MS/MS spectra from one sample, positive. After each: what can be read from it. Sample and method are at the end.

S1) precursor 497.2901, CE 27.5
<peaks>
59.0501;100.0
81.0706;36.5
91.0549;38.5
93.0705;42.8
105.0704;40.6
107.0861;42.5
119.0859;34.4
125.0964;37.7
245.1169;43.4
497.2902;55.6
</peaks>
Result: The ion is C30H41O6+.
Annotated peaks: 59.0501 = C3H7O+ | 81.0706 = C6H9+ | 91.0549 = C7H7+ | 93.0705 = C7H9+ | 105.0704 = C8H9+ | 107.0861 = C8H11+ | 119.0859 = C9H11+ | 125.0964 = C8H13O+ | 245.1169 = C15H17O3+ | 497.2902 = C30H41O6+ (precursor)

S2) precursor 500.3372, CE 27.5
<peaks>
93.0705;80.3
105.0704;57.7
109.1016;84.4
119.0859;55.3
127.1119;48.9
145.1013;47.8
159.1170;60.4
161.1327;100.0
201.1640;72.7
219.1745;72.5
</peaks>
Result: The ion is C30H46NO5+.
Annotated peaks: 93.0705 = C7H9+ | 105.0704 = C8H9+ | 109.1016 = C8H13+ | 119.0859 = C9H11+ | 127.1119 = C8H15O+ | 145.1013 = C11H13+ | 159.1170 = C12H15+ | 161.1327 = C12H17+ | 201.1640 = C15H21+ | 219.1745 = C15H23O+

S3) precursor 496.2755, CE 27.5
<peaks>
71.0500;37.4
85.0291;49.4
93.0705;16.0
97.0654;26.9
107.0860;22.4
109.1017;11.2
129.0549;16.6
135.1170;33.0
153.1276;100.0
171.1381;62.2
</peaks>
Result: C22H42NO11+; most likely C22H38O11 as [M+NH4]+. No structure assigned.
Annotated peaks: 71.0500 = C4H7O+ | 85.0291 = C4H5O2+ | 93.0705 = C7H9+ | 97.0654 = C6H9O+ | 107.0860 = C8H11+ | 109.1017 = C8H13+ | 129.0549 = C6H9O3+ | 135.1170 = C10H15+ | 153.1276 = C10H17O+ | 171.1381 = C10H19O2+

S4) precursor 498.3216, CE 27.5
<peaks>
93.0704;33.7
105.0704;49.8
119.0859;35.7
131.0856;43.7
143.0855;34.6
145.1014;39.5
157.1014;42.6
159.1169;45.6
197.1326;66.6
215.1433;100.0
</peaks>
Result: Ion formula probably C30H44NO5+.
Annotated peaks: 93.0704 = C7H9+ | 105.0704 = C8H9+ | 119.0859 = C9H11+ | 131.0856 = C10H11+ | 143.0855 = C11H11+ | 145.1014 = C11H13+ | 157.1014 = C12H13+ | 159.1169 = C12H15+ | 197.1326 = C15H17+ | 215.1433 = C15H19O+

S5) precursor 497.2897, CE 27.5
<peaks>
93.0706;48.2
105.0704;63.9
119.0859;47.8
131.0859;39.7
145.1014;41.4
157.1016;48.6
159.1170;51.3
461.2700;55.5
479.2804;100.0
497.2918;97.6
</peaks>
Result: The ion is C30H41O6+.
Annotated peaks: 93.0706 = C7H9+ | 105.0704 = C8H9+ | 119.0859 = C9H11+ | 131.0859 = C10H11+ | 145.1014 = C11H13+ | 157.1016 = C12H13+ | 159.1170 = C12H15+ | 461.2700 = C30H37O4+ (2 H2O lost) | 479.2804 = C30H39O5+ (H2O lost) | 497.2918 = C30H41O6+ (precursor)

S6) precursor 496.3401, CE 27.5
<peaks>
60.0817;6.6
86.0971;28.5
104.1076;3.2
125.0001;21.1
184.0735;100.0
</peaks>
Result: [M+H]+ of LPC 16:0, C24H50NO7P (rule-based lipid annotation).
Annotated peaks: 60.0817 = C3H10N+ | 86.0971 = C5H12N+ | 125.0001 = C2H6O4P+ | 184.0735 = C5H15NO4P+

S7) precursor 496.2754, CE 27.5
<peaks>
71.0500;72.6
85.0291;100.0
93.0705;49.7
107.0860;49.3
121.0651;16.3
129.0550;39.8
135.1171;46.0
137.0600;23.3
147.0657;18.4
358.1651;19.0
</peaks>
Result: C22H42NO11+; most likely C22H38O11 as [M+NH4]+. No structure assigned.
Annotated peaks: 71.0500 = C4H7O+ | 85.0291 = C4H5O2+ | 93.0705 = C7H9+ | 107.0860 = C8H11+ | 121.0651 = C8H9O+ | 129.0550 = C6H9O3+ | 135.1171 = C10H15+ | 137.0600 = C8H9O2+ | 147.0657 = C6H11O4+

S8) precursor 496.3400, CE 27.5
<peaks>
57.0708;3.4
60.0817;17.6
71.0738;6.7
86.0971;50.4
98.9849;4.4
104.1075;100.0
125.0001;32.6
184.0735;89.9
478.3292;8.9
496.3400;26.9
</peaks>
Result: LPC 16:0, C24H50NO7P, [M+H]+; lysophosphatidylcholine by its class-specific fragments. The spectrum gives chain length, not branching or attachment site.
Annotated peaks: 60.0817 = C3H10N+ | 86.0971 = C5H12N+ | 98.9849 = H4O4P+ | 104.1075 = C5H14NO+ | 125.0001 = C2H6O4P+ | 184.0735 = C5H15NO4P+ | 478.3292 = C24H49NO6P+ (H2O lost) | 496.3400 = C24H51NO7P+ (precursor)

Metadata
Organism listed for the study: Laurus nobilis
Acquired on: Q Exactive
Study: Reference metabolome of Laurus nobilis, several tissues, redundant spectra removed
